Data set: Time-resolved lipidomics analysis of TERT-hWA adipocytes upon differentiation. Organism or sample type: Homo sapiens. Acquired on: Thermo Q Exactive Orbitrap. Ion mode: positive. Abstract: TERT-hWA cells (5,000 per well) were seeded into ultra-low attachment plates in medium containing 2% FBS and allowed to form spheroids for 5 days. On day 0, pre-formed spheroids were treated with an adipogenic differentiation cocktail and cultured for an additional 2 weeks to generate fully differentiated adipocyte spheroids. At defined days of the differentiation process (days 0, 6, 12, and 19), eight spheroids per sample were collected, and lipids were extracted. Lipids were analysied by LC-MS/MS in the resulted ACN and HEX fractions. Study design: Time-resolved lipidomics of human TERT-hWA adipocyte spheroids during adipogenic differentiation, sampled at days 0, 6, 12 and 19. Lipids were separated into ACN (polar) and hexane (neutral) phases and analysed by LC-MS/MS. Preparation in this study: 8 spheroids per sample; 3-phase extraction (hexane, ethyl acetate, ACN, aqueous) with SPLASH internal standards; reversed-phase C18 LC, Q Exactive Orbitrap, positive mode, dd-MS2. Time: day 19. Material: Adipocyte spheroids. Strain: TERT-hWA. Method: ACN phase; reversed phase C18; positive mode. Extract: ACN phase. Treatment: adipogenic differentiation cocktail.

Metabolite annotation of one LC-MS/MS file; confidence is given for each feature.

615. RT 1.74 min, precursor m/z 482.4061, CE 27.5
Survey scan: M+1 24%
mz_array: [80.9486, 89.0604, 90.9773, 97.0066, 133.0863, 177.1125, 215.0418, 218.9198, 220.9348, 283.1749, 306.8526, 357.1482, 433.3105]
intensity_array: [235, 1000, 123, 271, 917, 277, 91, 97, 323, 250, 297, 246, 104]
Likely formula C25H52O7 ([M+NH4]+, ion C25H56NO7+). Likely class: Organooxygen compounds.
Ranked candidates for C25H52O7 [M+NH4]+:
CCCCCCCCCCCCCOCCOCCOCCOCCOCCOCCO 29%
CC(C)CCCCCCCCCCOCCOCCOCCOCCOCCOCCO 4%
CCCCCCCCCCCC(C)OCCOCCOCCOCCOCCOCCO (in silico) 4%
something else 63%

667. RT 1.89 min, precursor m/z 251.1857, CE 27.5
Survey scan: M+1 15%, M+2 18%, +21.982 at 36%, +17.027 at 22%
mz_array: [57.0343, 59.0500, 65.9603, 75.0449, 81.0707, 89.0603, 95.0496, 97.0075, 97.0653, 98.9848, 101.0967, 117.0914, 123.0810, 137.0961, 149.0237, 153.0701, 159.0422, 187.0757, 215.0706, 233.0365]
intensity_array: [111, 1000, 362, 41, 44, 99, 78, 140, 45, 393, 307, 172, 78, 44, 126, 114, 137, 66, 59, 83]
Likely formula C12H26O5 ([M+H]+, ion C12H27O5+).
Ranked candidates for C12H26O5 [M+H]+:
Tetrapropylene glycol, CC(O)COC(C)COC(C)COC(C)CO 31%
1-[2-[2-(2-hydroxypropoxy)propoxy]propoxy]propan-2-ol, CC(O)COCC(C)OCC(C)OCC(C)O 6%
3-[3-[3-(3-hydroxypropoxy)propoxy]propoxy]propan-1-ol, OCCCOCCCOCCCOCCCO 5%
CC(O)COC(C)COCC(C)OCC(C)O 3%
something else 55%
Peak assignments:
137.0961 = C9H13O+
123.0810 = C8H11O+
117.0914 = C6H13O2+
101.0967 = C6H13O+
97.0653 = C6H9O+
95.0496 = C6H7O+
89.0603 = C4H9O2+
81.0707 = C6H9+
75.0449 = C3H7O2+
59.0500 = C3H7O+
57.0343 = C3H5O+

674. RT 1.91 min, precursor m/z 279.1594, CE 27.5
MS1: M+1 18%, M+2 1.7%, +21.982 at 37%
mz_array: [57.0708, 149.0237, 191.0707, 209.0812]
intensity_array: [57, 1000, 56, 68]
Likely formula C16H22O4 ([M+H]+, ion C16H23O4+). Likely class: Benzene and substituted derivatives.
Ranked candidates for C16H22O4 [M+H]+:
2-O-pentan-2-yl 1-O-propyl benzene-1,2-dicarboxylate, CCCOC(=O)c1ccccc1C(=O)OC(C)CCC 6%
Dibutyl phthalate, CCCCOC(=O)c1ccccc1C(=O)OCCCC 4%
Diisobutyl phthalate, CC(C)COC(=O)c1ccccc1C(=O)OCC(C)C 3%
something else 87%
Peak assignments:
209.0812 = C11H13O4+
191.0707 = C11H11O3+
149.0237 = C8H5O3+
57.0708 = C4H9+

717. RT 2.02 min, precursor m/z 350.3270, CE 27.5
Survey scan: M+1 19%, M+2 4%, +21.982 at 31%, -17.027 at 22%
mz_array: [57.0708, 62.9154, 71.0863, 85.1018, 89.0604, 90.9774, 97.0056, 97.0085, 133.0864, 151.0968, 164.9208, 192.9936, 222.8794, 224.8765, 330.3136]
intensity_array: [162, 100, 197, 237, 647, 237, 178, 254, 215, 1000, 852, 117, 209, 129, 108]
Likely formula C19H40O4 ([M+NH4]+, ion C19H44NO4+). Likely class: Organooxygen compounds.
Ranked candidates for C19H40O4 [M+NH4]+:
2-[2-(2-tridecoxyethoxy)ethoxy]ethanol, CCCCCCCCCCCCCOCCOCCOCCO 49%
2-[2-(2-tridecan-2-yloxyethoxy)ethoxy]ethanol, CCCCCCCCCCCC(C)OCCOCCOCCO 5%
something else 46%
Peak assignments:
151.0968 = C6H15O4+
85.1018 = C6H13+
71.0863 = C5H11+
57.0708 = C4H9+

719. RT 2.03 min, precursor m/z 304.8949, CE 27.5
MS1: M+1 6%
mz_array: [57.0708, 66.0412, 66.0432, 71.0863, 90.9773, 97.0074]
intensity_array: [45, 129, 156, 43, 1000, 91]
Unassigned.

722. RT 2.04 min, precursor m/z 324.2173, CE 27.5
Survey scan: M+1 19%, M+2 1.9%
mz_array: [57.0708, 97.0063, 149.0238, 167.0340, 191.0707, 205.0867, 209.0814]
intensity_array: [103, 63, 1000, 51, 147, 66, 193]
Likely formula C18H26O4 ([M+NH4]+, ion C18H30NO4+). Likely class: Benzene and substituted derivatives.
Peak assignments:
209.0814 = C11H13O4+
167.0340 = C8H7O4+
149.0238 = C8H5O3+
57.0708 = C4H9+

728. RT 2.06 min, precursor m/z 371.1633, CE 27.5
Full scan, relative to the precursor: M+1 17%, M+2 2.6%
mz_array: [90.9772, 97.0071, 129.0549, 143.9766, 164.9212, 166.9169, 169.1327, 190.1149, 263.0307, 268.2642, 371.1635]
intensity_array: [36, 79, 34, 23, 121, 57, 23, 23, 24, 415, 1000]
No confident match or formula.

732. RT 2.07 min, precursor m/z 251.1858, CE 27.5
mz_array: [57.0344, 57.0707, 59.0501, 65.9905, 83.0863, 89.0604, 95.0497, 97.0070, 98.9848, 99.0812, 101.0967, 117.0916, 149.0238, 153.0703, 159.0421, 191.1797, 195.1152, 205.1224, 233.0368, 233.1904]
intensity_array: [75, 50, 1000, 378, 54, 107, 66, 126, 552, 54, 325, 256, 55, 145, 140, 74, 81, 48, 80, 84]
Likely formula C12H26O5 ([M+H]+, ion C12H27O5+). Likely class: Organooxygen compounds.
Ranked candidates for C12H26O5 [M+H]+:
Tetrapropylene glycol, CC(O)COC(C)COC(C)COC(C)CO 31%
1-[2-[2-(2-hydroxypropoxy)propoxy]propoxy]propan-2-ol, CC(O)COCC(C)OCC(C)OCC(C)O 6%
3-[3-[3-(3-hydroxypropoxy)propoxy]propoxy]propan-1-ol, OCCCOCCCOCCCOCCCO 5%
CC(O)COC(C)COCC(C)OCC(C)O 3%
something else 55%
Peak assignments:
117.0916 = C6H13O2+
101.0967 = C6H13O+
99.0812 = C6H11O+
95.0497 = C6H7O+
89.0604 = C4H9O2+
83.0863 = C6H11+
59.0501 = C3H7O+
57.0707 = C4H9+
57.0344 = C3H5O+

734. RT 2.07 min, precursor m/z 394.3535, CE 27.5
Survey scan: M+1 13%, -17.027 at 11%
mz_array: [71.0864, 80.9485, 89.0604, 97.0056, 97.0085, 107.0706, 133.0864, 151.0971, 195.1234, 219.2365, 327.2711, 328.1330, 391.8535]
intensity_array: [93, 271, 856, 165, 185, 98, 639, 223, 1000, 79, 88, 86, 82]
Likely formula C21H44O5 ([M+NH4]+, ion C21H48NO5+). Likely class: Organooxygen compounds.
Ranked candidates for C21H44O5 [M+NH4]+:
2-[2-[2-(2-tridecoxyethoxy)ethoxy]ethoxy]ethanol, CCCCCCCCCCCCCOCCOCCOCCOCCO 13%
2-[2-[2-(2-tridecan-7-yloxyethoxy)ethoxy]ethoxy]ethanol, CCCCCCC(CCCCCC)OCCOCCOCCOCCO 6%
CCCCCCCCCCCC(C)OCCOCCOCCOCCO (in silico) 4%
something else 77%
Peak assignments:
195.1234 = C8H19O5+
151.0971 = C6H15O4+
107.0706 = C4H11O3+
71.0864 = C5H11+

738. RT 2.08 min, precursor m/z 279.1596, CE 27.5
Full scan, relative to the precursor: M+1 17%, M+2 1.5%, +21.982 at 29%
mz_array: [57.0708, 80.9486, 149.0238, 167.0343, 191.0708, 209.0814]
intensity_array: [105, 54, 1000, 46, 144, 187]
Likely formula C16H22O4 ([M+H]+, ion C16H23O4+). Likely class: Benzene and substituted derivatives.
Ranked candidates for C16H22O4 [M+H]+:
2-O-pentan-2-yl 1-O-propyl benzene-1,2-dicarboxylate, CCCOC(=O)c1ccccc1C(=O)OC(C)CCC 6%
Dibutyl phthalate, CCCCOC(=O)c1ccccc1C(=O)OCCCC 4%
Diisobutyl phthalate, CC(C)COC(=O)c1ccccc1C(=O)OCC(C)C 3%
something else 87%
Peak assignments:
209.0814 = C11H13O4+
191.0708 = C11H11O3+
167.0343 = C8H7O4+
149.0238 = C8H5O3+
57.0708 = C4H9+

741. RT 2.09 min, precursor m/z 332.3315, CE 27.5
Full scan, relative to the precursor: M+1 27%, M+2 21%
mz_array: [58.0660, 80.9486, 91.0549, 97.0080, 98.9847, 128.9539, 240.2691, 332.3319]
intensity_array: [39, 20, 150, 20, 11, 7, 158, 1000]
Benzyl-dimethyl-tetradecylammonium, CCCCCCCCCCCCCC[N+](C)(C)Cc1ccccc1 or a close isomer (C23H42N, [M]+). Likely class: Benzene and substituted derivatives.
Ranked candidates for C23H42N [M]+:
Benzyl-dimethyl-tetradecylammonium, CCCCCCCCCCCCCC[N+](C)(C)Cc1ccccc1 94%
something else 6%
Peak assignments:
332.3319 = precursor
240.2691 = C16H34N+
91.0549 = C7H7+
58.0660 = C3H8N+

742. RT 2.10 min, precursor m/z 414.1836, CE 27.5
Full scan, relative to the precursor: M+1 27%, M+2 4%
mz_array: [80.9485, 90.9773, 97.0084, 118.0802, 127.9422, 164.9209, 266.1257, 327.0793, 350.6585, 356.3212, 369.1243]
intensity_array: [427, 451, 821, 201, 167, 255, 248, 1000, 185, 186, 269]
No confident match or formula.

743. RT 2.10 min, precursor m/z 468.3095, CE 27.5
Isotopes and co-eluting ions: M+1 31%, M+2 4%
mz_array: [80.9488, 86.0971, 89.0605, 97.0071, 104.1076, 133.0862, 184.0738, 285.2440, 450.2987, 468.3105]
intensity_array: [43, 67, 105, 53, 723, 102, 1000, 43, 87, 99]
LPC 14:0, C22H46NO7P, [M+H]+; lysophosphatidylcholine by its class-specific fragments.
Peak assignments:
468.3105 = precursor
450.2987 = C22H45NO6P+
285.2440 = C17H33O3+
184.0738 = C5H15NO4P+
133.0862 = C6H13O3+
104.1076 = C5H14NO+
89.0605 = C4H9O2+
86.0971 = C5H12N+

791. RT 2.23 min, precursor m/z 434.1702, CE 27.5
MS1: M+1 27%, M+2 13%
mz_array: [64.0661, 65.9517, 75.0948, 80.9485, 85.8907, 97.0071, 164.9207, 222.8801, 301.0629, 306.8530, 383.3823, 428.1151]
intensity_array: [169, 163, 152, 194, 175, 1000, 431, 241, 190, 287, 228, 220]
No annotation.

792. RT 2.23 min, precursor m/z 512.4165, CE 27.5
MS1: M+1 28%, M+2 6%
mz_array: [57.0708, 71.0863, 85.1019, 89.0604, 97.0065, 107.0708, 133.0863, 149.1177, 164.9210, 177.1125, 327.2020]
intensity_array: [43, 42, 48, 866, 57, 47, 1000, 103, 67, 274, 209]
Likely formula C26H54O8 ([M+NH4]+, ion C26H58NO8+). Likely class: Organooxygen compounds.
Ranked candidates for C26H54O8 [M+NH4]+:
Dodecylheptaglycol, CCCCCCCCCCCCOCCOCCOCCOCCOCCOCCOCCO 32%
CCCCCCCCCCC(C)OCCOCCOCCOCCOCCOCCOCCO (in silico) 4%
something else 64%
Peak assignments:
327.2020 = C14H31O8+
177.1125 = C8H17O4+
149.1177 = C7H17O3+
133.0863 = C6H13O3+
107.0708 = C4H11O3+
89.0604 = C4H9O2+
85.1019 = C6H13+
71.0863 = C5H11+
57.0708 = C4H9+

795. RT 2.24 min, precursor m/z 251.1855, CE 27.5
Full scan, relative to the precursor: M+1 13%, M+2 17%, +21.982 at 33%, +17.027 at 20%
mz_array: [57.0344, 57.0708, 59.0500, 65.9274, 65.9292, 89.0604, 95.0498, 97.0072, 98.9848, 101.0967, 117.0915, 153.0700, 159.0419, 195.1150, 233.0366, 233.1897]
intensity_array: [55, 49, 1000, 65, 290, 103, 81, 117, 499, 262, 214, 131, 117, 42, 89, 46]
Likely formula C12H26O5 ([M+H]+, ion C12H27O5+).
Ranked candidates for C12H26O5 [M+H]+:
Tetrapropylene glycol, CC(O)COC(C)COC(C)COC(C)CO 31%
1-[2-[2-(2-hydroxypropoxy)propoxy]propoxy]propan-2-ol, CC(O)COCC(C)OCC(C)OCC(C)O 6%
3-[3-[3-(3-hydroxypropoxy)propoxy]propoxy]propan-1-ol, OCCCOCCCOCCCOCCCO 5%
CC(O)COC(C)COCC(C)OCC(C)O 3%
something else 55%
Peak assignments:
117.0915 = C6H13O2+
101.0967 = C6H13O+
95.0498 = C6H7O+
89.0604 = C4H9O2+
59.0500 = C3H7O+
57.0708 = C4H9+
57.0344 = C3H5O+

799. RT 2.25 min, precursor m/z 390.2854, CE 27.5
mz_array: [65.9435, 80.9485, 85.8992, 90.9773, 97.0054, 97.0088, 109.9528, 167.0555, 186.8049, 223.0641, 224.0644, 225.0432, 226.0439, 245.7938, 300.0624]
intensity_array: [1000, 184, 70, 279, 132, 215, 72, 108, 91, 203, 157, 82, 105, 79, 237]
Unknown.

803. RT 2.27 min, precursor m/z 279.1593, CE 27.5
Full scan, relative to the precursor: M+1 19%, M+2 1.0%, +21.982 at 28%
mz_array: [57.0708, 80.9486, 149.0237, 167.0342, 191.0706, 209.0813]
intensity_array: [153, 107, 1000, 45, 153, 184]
Likely formula C16H22O4 ([M+H]+, ion C16H23O4+).
Ranked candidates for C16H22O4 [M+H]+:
2-O-pentan-2-yl 1-O-propyl benzene-1,2-dicarboxylate, CCCOC(=O)c1ccccc1C(=O)OC(C)CCC 6%
Dibutyl phthalate, CCCCOC(=O)c1ccccc1C(=O)OCCCC 4%
Diisobutyl phthalate, CC(C)COC(=O)c1ccccc1C(=O)OCC(C)C 3%
something else 87%
Peak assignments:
209.0813 = C11H13O4+
191.0706 = C11H11O3+
167.0342 = C8H7O4+
149.0237 = C8H5O3+
57.0708 = C4H9+

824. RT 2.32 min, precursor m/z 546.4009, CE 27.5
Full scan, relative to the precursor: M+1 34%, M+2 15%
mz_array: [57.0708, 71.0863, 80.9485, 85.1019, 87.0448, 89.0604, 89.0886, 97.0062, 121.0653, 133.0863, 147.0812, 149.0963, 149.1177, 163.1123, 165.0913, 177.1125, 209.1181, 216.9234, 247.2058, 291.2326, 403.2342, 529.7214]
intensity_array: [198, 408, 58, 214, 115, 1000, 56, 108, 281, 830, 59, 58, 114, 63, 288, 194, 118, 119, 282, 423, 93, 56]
Likely formula C29H52O8 ([M+NH4]+, ion C29H56NO8+).
Ranked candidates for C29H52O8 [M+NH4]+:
CCCCCCCCCc1ccc(OCCOCCOCCOCCOCCOCCOCCO)cc1 49%
CCCCCCC(C)(C)c1ccc(OCCOCCOCCOCCOCCOCCOCCO)cc1 6%
CCC(C)CCC(CC)c1ccc(OCCOCCOCCOCCOCCOCCOCCO)cc1 5%
CC(C)CCCCCCc1ccc(OCCOCCOCCOCCOCCOCCOCCO)cc1 3%
something else 37%
Peak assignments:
403.2342 = C20H35O8+
291.2326 = C19H31O2+
247.2058 = C17H27O+
209.1181 = C12H17O3+
165.0913 = C10H13O2+
163.1123 = C11H15O+
149.1177 = C7H17O3+
149.0963 = C10H13O+
147.0812 = C10H11O+
121.0653 = C8H9O+
87.0448 = C4H7O2+
85.1019 = C6H13+
71.0863 = C5H11+
57.0708 = C4H9+

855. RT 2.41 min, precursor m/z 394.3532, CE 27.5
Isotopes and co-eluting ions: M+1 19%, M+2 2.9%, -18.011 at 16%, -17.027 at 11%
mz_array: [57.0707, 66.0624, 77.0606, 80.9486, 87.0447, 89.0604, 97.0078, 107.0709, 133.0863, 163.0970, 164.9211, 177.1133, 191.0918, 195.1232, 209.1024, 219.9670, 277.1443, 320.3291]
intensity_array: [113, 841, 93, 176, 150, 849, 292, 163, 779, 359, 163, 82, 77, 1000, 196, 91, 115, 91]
Likely formula C21H44O5 ([M+NH4]+, ion C21H48NO5+).
Ranked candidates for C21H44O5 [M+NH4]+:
2-[2-[2-(2-tridecoxyethoxy)ethoxy]ethoxy]ethanol, CCCCCCCCCCCCCOCCOCCOCCOCCO 30%
CCCCCCCCCCCC(C)OCCOCCOCCOCCO (in silico) 3%
something else 67%
Peak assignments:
195.1232 = C8H19O5+
163.0970 = C7H15O4+
107.0709 = C4H11O3+
87.0447 = C4H7O2+
77.0606 = C3H9O2+
57.0707 = C4H9+

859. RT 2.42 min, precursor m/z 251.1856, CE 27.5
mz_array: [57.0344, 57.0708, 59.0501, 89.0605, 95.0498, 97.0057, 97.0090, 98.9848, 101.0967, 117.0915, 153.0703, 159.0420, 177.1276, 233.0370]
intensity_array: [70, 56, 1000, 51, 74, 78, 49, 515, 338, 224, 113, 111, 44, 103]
Likely formula C12H26O5 ([M+H]+, ion C12H27O5+). Likely class: Organooxygen compounds.
Ranked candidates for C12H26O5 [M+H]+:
Tetrapropylene glycol, CC(O)COC(C)COC(C)COC(C)CO 31%
1-[2-[2-(2-hydroxypropoxy)propoxy]propoxy]propan-2-ol, CC(O)COCC(C)OCC(C)OCC(C)O 6%
3-[3-[3-(3-hydroxypropoxy)propoxy]propoxy]propan-1-ol, OCCCOCCCOCCCOCCCO 5%
CC(O)COC(C)COCC(C)OCC(C)O 3%
something else 55%
Peak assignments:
117.0915 = C6H13O2+
101.0967 = C6H13O+
95.0498 = C6H7O+
89.0605 = C4H9O2+
59.0501 = C3H7O+
57.0708 = C4H9+
57.0344 = C3H5O+

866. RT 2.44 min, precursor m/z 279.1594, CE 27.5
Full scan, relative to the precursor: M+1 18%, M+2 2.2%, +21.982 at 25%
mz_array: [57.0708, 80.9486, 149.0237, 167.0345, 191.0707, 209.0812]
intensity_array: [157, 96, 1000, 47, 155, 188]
Likely formula C16H22O4 ([M+H]+, ion C16H23O4+). Likely class: Benzene and substituted derivatives.
Ranked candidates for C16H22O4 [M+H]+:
2-O-pentan-2-yl 1-O-propyl benzene-1,2-dicarboxylate, CCCOC(=O)c1ccccc1C(=O)OC(C)CCC 6%
Dibutyl phthalate, CCCCOC(=O)c1ccccc1C(=O)OCCCC 4%
Diisobutyl phthalate, CC(C)COC(=O)c1ccccc1C(=O)OCC(C)C 3%
something else 87%
Peak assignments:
209.0812 = C11H13O4+
191.0707 = C11H11O3+
167.0345 = C8H7O4+
149.0237 = C8H5O3+
57.0708 = C4H9+

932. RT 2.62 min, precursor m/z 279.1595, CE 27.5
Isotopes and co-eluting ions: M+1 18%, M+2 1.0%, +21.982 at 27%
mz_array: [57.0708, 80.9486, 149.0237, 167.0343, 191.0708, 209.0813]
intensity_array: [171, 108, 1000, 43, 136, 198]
Likely formula C16H22O4 ([M+H]+, ion C16H23O4+). Likely class: Benzene and substituted derivatives.
Ranked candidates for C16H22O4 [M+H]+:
2-O-pentan-2-yl 1-O-propyl benzene-1,2-dicarboxylate, CCCOC(=O)c1ccccc1C(=O)OC(C)CCC 6%
Dibutyl phthalate, CCCCOC(=O)c1ccccc1C(=O)OCCCC 4%
Diisobutyl phthalate, CC(C)COC(=O)c1ccccc1C(=O)OCC(C)C 3%
something else 87%
Peak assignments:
209.0813 = C11H13O4+
191.0708 = C11H11O3+
167.0343 = C8H7O4+
149.0237 = C8H5O3+
57.0708 = C4H9+

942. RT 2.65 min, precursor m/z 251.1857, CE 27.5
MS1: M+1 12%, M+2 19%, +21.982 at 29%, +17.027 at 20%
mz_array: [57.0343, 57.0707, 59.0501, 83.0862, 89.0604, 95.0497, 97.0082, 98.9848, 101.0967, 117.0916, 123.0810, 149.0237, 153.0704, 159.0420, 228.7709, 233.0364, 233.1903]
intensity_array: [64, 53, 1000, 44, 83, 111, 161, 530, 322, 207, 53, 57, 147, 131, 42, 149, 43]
Likely formula C12H26O5 ([M+H]+, ion C12H27O5+). Likely class: Organooxygen compounds.
Ranked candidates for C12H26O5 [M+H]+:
Tetrapropylene glycol, CC(O)COC(C)COC(C)COC(C)CO 31%
1-[2-[2-(2-hydroxypropoxy)propoxy]propoxy]propan-2-ol, CC(O)COCC(C)OCC(C)OCC(C)O 6%
3-[3-[3-(3-hydroxypropoxy)propoxy]propoxy]propan-1-ol, OCCCOCCCOCCCOCCCO 5%
CC(O)COC(C)COCC(C)OCC(C)O 3%
something else 55%
Peak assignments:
123.0810 = C8H11O+
117.0916 = C6H13O2+
101.0967 = C6H13O+
95.0497 = C6H7O+
89.0604 = C4H9O2+
83.0862 = C6H11+
59.0501 = C3H7O+
57.0707 = C4H9+
57.0343 = C3H5O+

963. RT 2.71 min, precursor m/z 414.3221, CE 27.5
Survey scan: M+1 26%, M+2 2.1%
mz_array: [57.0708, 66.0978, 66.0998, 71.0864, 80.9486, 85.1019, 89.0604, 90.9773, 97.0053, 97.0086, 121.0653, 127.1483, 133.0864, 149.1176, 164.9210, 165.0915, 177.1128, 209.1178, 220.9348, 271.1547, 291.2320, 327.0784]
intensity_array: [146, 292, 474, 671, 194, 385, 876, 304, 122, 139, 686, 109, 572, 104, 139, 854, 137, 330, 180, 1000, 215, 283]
Likely formula C23H40O5 ([M+NH4]+, ion C23H44NO5+).
Ranked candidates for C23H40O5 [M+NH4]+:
CCCCCCC(C)(C)c1ccc(OCCOCCOCCOCCO)cc1 30%
nonoxynol 4, CCCCCCCCCc1ccc(OCCOCCOCCOCCO)cc1 19%
something else 51%
Peak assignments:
271.1547 = C14H23O5+
209.1178 = C12H17O3+
165.0915 = C10H13O2+
149.1176 = C7H17O3+
127.1483 = C9H19+
121.0653 = C8H9O+
85.1019 = C6H13+
71.0864 = C5H11+
57.0708 = C4H9+
